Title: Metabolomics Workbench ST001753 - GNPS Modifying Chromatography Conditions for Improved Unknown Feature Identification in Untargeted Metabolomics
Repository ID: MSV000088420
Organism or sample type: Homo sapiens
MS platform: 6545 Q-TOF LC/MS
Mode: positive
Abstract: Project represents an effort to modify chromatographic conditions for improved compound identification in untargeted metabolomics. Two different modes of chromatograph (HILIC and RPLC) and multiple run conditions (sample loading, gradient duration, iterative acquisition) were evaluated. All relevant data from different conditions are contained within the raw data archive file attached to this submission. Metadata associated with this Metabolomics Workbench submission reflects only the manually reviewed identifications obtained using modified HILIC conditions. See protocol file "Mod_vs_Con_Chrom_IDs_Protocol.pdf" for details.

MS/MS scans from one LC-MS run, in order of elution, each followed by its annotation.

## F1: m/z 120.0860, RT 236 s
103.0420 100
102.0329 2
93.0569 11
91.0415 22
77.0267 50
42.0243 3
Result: Unknown.

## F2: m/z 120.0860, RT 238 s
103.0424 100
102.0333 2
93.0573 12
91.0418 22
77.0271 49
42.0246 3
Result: No confident match or formula.

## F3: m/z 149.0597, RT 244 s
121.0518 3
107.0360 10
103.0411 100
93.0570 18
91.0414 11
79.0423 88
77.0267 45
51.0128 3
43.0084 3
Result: Unassigned.

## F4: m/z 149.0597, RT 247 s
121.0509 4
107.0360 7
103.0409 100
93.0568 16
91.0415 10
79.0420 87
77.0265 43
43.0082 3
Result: No confident match or formula.

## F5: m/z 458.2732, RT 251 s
458.2720 100 C19H36N7O6+ precursor
359.2030 5 C14H27N6O5+
354.2128 1 C16H28N5O4+
245.1427 1
244.1396 11 C9H18N5O3+
228.1154 1
227.1132 14 C9H15N4O3+
215.1384 10 C10H19N2O3+
209.1032 1 C9H13N4O2+
185.0936 1
70.0652 3 C4H8N+
60.0446 1 C2H6NO+
Result: C19H36N7O6+; most likely C19H35N7O6 as [M+H]+. No structure assigned. Class: Polypeptides.
Chance of each structure for C19H35N7O6 [M+H]+: 0.20 CC(C)C(NC(=O)C1CCCN1C(=O)C(CCCNC(=N)N)NC(=O)C(N)CO)C(=O)O (in silico) | 0.80 none of these

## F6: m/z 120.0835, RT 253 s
120.0813 31 C8H10N+ precursor
103.0550 100 C8H7+
93.0704 9 C7H9+
91.0547 19 C7H7+
77.0393 42 C6H5+
42.0346 3
Result: Ion formula C8H10N+; adduct and structure open.

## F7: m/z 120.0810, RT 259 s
120.0795 28 C8H10N+ precursor
103.0530 100 C8H7+
93.0686 10
91.0531 19 C7H7+
77.0377 41 C6H5+
42.0333 4
Result: Ion formula C8H10N+; adduct and structure open.

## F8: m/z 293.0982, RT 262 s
247.0937 2
161.0676 5
160.0595 92 C6H10NO4+ (*CCN(CC(=O)O)CC(=O)O)
133.0684 2
132.0647 100 C5H10NO3+
114.0547 12 C5H8NO2+
102.0544 3 C4H8NO2+
88.0386 9 C3H6NO2+
86.0596 10 C4H8NO+
74.0601 4 C3H8NO+
60.0443 5 C2H6NO+
42.0344 2
Result: Putatively EDTA (C10H16N2O8, [M+H]+): O=C(O)CN(CCN(CC(=O)O)CC(=O)O)CC(=O)O. Belongs to Organic acids and derivatives > Carboxylic acids and derivatives.

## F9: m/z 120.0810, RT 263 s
120.0804 33 C8H10N+ precursor
103.0539 100 C8H7+
102.0458 3
93.0698 10 C7H9+
91.0539 21 C7H7+
77.0385 47 C6H5+
42.0342 3
Result: Ion formula C8H10N+; adduct and structure open.

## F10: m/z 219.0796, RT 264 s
219.0782 2 C8H15N2O3S+ precursor
162.0210 4 C5H8NO3S+
144.0096 3
130.0492 3
116.0685 16
116.0524 29 C5H10NS+
116.0163 26 C4H6NOS+
101.0408 2
99.0261 93 C5H7S+
88.0210 3
86.9898 7 C3H3OS+
86.0964 6 C5H12N+
84.0450 3
82.0647 8 C5H8N+
76.0391 3
73.0104 8 C3H5S+
70.0652 4
60.0445 7 C2H6NO+
58.9951 12 C2H3S+
58.0654 100 C3H8N+
Result: C8H15N2O3S+; most likely C8H14N2O3S as [M+H]+. No structure assigned. Class: Carboxylic acids and derivatives.
Chance of each structure for C8H14N2O3S [M+H]+: 0.18 CC1(C)NC(C(=O)NCC(=O)O)CS1 (in silico) | 0.04 CCC1NC(C(=O)NCC(=O)O)CS1 (in silico) | 0.78 none of these

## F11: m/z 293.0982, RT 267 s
160.0599 93 C6H10NO4+ (*CCN(CC(=O)O)CC(=O)O)
132.0650 100 C5H10NO3+
114.0549 13 C5H8NO2+
104.0697 3 C4H10NO2+
102.0544 4 C4H8NO2+
88.0394 10 C3H6NO2+
86.0599 9 C4H8NO+
74.0603 7 C3H8NO+
60.0445 5 C2H6NO+
56.0496 3 C3H6N+
42.0340 2
Result: EDTA, C10H16N2O8, [M+H]+, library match (level 2). SMILES O=C(O)CN(CCN(CC(=O)O)CC(=O)O)CC(=O)O. Class: Organic acids and derivatives > Carboxylic acids and derivatives.

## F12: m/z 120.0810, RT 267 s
120.0804 31 C8H10N+ precursor
103.0541 100 C8H7+
93.0695 10 C7H9+
92.0494 2
91.0541 16 C7H7+
77.0386 43 C6H5+
42.0342 4
Result: Ion formula C8H10N+; adduct and structure open.

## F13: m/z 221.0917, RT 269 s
221.0928 5 C11H13N2O3+ precursor
176.0906 3
175.0853 89 C10H11N2O+
161.1192 4
158.0598 100 C10H8NO+
157.0755 29 C10H9N2+
148.9726 5
148.0750 4 C9H10NO+
139.0129 8 C5H3N2O3+
132.0440 42 C8H6NO+
130.0642 60 C9H8N+
127.0057 3
120.9743 9
101.0224 6 C4H5O3+
94.0651 14 C6H8N+
84.0805 3
82.0646 4 C5H8N+
82.0278 3
72.9368 4
59.0675 4
58.0659 12 C3H8N+
53.0392 4
Result: C11H13N2O3+; most likely C11H12N2O3 as [M+H]+. No structure assigned. Class: Carboxylic acids and derivatives.
Chance of each structure: 0.10 Oxindolylalanine, NC(CC1C(=O)Nc2ccccc21)C(=O)O as [M+H]+ | 0.06 2-hydroxy-tryptophan, NC(Cc1c(O)[nH]c2ccccc12)C(=O)O as [M+H]+ | 0.03 NC(Cc1cccc(CC(=O)NO)c1)C(=O)O as [M+H-H2O]+ | 0.81 none of these

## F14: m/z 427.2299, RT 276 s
427.2303 28 C18H31N6O6+ precursor
409.2176 3
392.1884 3
374.1797 4 C18H24N5O4+
340.1971 10 C15H26N5O4+
314.1486 4 C17H20N3O3+
297.1361 5
296.1338 45 C12H18N5O4+
278.1253 6 C12H16N5O3+
226.1002 4
225.0983 100 C9H13N4O3+
209.1025 5
208.0725 10
207.0874 6 C9H11N4O2+
197.1043 12 C10H15NO3+•
195.0862 5
180.0780 3
179.0928 7 C8H11N4O+
167.0926 3
166.0610 7 C7H8N3O2+
152.0833 10
110.0709 11 C5H8N3+
Result: C18H31N6O6+; most likely C18H30N6O6 as [M+H]+. No structure assigned. Class: Polypeptides.
Chance of each structure for C18H30N6O6 [M+H]+: 0.09 CC(C)CC(NC(=O)C(C)NC(=O)C(Cc1cnc[nH]1)NC(=O)C(N)CO)C(=O)O (in silico) | 0.03 CCC(C)C(NC(=O)C(C)NC(=O)C(Cc1cnc[nH]1)NC(=O)C(N)CO)C(=O)O (in silico) | 0.88 none of these

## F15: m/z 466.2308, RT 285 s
466.2291 100 C21H32N5O7+ precursor
450.2054 1
449.2027 11 C21H29N4O7+
448.2178 5 C21H30N5O6+
421.2054 1
352.2043 2
351.2013 17 C17H27N4O4+
320.1228 2 C15H18N3O5+
294.1797 8 C15H24N3O3+
292.1273 2 C14H18N3O4+
276.1693 1 C15H22N3O2+
275.1022 1 C14H15N2O4+
274.1175 2 C14H16N3O3+
177.1018 1 C10H13N2O+
173.0552 1 C6H9N2O4+
147.1126 27 C6H15N2O2+
130.0864 8 C6H12NO2+
129.1025 17 C6H13N2O+
121.0844 1
120.0809 28 C8H10N+
101.1077 1
84.0814 6 C5H10N+
Result: C21H32N5O7+; most likely C21H31N5O7 as [M+H]+. No structure assigned.
Chance of each structure for C21H31N5O7 [M+H]+: 0.22 NCCCCC(NC(=O)C(Cc1ccccc1)NC(=O)CNC(=O)C(N)CC(=O)O)C(=O)O (in silico) | 0.78 none of these

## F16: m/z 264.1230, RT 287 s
264.1222 77 C14H18NO4+ precursor
246.1125 12 C14H16NO3+
204.1012 7 C12H14NO2+
162.0911 26 C10H12NO+
144.0808 34 C10H10N+
134.0965 18 C9H12N+
132.0805 100 C9H10N+
130.0645 17 C9H8N+
129.0701 9 C10H9+
120.0803 54 C8H10N+
119.0725 7
117.0680 8
117.0560 7
115.0546 7 C9H7+
105.0705 34 C8H9+
99.0437 6 C5H7O2+
91.0546 30 C7H7+
85.0282 25 C4H5O2+
73.0287 6 C3H5O2+
57.0339 12 C3H5O+
55.0184 10 C3H3O+
45.0340 11 C2H5O+
Result: Ion formula C14H18NO4+; adduct and structure open.

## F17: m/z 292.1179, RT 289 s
292.1174 36 C15H18NO5+ precursor
246.1117 51 C14H16NO3+
244.0955 14 C14H14NO3+
216.1024 7 C13H14NO2+
202.0864 15 C12H12NO2+
198.0895 19 C10H14O4+•
174.0898 6
171.0808 17 C12H11O+
160.0602 71 C6H10NO4+
156.0809 9 C11H10N+
143.0586 24
132.0659 100 C5H10NO3+
130.0660 13
120.0804 36 C8H10N+
114.0549 16 C5H8NO2+
112.0400 30 C5H6NO2+
107.0492 7 C7H7O+
103.0536 10 C8H7+
97.0294 50
91.0547 58 C7H7+
88.0405 7
74.0604 8 C3H8NO+
Result: Level 4: C15H17NO5 | [M+H]+.

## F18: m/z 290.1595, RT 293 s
290.1598 33 C13H24NO6+ precursor
245.0905 3
231.0859 4
213.0755 29 C10H13O5+
160.0756 5 C10H10NO+
144.1014 6 C7H14NO2+
129.0552 36 C6H9O3+
103.0403 3
101.0605 15 C5H9O2+
85.0293 100 C4H5O2+
60.0820 28
Result: Ion formula C13H24NO6+; adduct and structure open. Class: Fatty Acyls.

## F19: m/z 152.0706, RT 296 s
152.0710 6 C8H10NO2+ precursor
134.0601 2
110.0607 100 C6H8NO+
93.0341 22 C6H5O+
92.0501 11 C6H6N+
82.0662 4
65.0394 14 C5H5+
43.0188 13 C2H3O+
Result: Level 2: Acetaminophen | C8H9NO2 | [M+H]+ | CC(=O)Nc1ccc(O)cc1 Could also be 2-Acetamidophenol (CC(=O)Nc1ccccc1O). (Phenols)

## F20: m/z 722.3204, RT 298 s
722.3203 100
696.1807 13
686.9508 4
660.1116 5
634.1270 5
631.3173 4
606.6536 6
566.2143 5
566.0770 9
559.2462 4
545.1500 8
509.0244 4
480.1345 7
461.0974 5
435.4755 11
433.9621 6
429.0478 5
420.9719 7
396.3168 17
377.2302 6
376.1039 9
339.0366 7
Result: No annotation.

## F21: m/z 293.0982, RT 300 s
247.0940 2
188.0011 12
172.0067 4
160.0605 100 C6H10NO4+ (*CCN(CC(=O)O)CC(=O)O)
160.0065 7
144.0129 6
132.0658 96 C5H10NO3+
114.0554 12 C5H8NO2+
88.0402 10
86.0604 10 C4H8NO+
74.0609 5 C3H8NO+
56.0506 3
Result: [M+H]+, C10H16N2O8, C(C(=O)O)N(CCN(CC(=O)O)CC(=O)O)CC(=O)O, EDTA [level 2]. Belongs to Organic acids and derivatives > Carboxylic acids and derivatives.

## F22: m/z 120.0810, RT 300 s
120.0812 39 C8H10N+ precursor
118.0659 3
103.0545 100 C8H7+
102.0458 2
93.0702 11 C7H9+
92.0501 21 C6H6N+
91.0545 25 C7H7+
77.0391 48 C6H5+
65.0393 25 C5H5+
42.0346 4
Result: Ion formula C8H10N+; adduct and structure open.

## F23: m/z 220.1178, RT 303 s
202.1056 15
184.0967 13 C9H14NO3+
145.9667 11
142.0860 14 C7H12NO2+
124.0756 24 C7H10NO+
116.0341 7 C4H6NO3+ (*C(=O)NCCC(=O)O)
113.0588 7 C6H9O2+
103.0753 8 C5H11O2+ (*C(O)C(C)(C)CO)
98.0242 40 C4H4NO2+
95.0491 9 C6H7O+
90.0548 100 C3H8NO2+
86.0951 6
85.0647 30 C5H9O+
73.0284 8 C3H5O2+
72.9372 6
72.0449 29 C3H6NO+
70.0284 8 C3H4NO+
59.0497 10 C3H7O+
57.0699 16 C4H9+
45.0337 9 C2H5O+
43.0181 28 C2H3O+
41.0386 6 C3H5+
Result: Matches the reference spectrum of pantothenic acid. Formula C9H17NO5, ion [M+H]+, structure CC(C)(CO)C(O)C(=O)NCCC(=O)O. Compound class: Organooxygen compounds.

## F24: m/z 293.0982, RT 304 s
188.0013 10
172.0070 4
160.0599 100 C6H10NO4+ (*CCN(CC(=O)O)CC(=O)O)
160.0058 8
147.0467 3
144.0121 8
132.0652 92 C5H10NO3+
114.0550 15 C5H8NO2+
102.0544 5 C4H8NO2+
88.0390 10 C3H6NO2+
86.0601 7 C4H8NO+
74.0603 7 C3H8NO+
60.0442 3 C2H6NO+
56.0496 4 C3H6N+
Result: C10H16N2O8, seen as [M+H]+. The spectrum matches EDTA, O=C(O)CN(CCN(CC(=O)O)CC(=O)O)CC(=O)O (MSI level 2). Class: Organic acids and derivatives > Carboxylic acids and derivatives.

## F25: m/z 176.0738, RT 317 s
159.0458 3
130.0692 5 C6H12NS+
119.0739 3
113.0415 7 C6H9S+
105.0007 11 C3H5O2S+
96.0813 4
87.0268 60 C4H7S+
86.9904 19 C3H3OS+
85.0098 4
76.0224 6 C2H6NS+
74.0069 28
72.0815 100 C4H10N+
71.0738 4
70.0662 5
58.9957 74 C2H3S+
57.0582 4
56.0505 3
55.0550 68 C4H7+
53.0393 11 C4H5+
46.9958 3
44.9801 9 CHS+
43.0549 2
Result: C7H14NO2S+; most likely C7H13NO2S as [M+H]+. No structure assigned. Class: Carboxylic acids and derivatives.
Chance of each structure for C7H13NO2S [M+H]+: 0.42 2-propyl-1,3-thiazolidine-4-carboxylic acid, CCCC1NC(C(=O)O)CS1 | 0.15 2-propan-2-yl-1,3-thiazolidine-4-carboxylic acid, CC(C)C1NC(C(=O)O)CS1 | 0.43 none of these
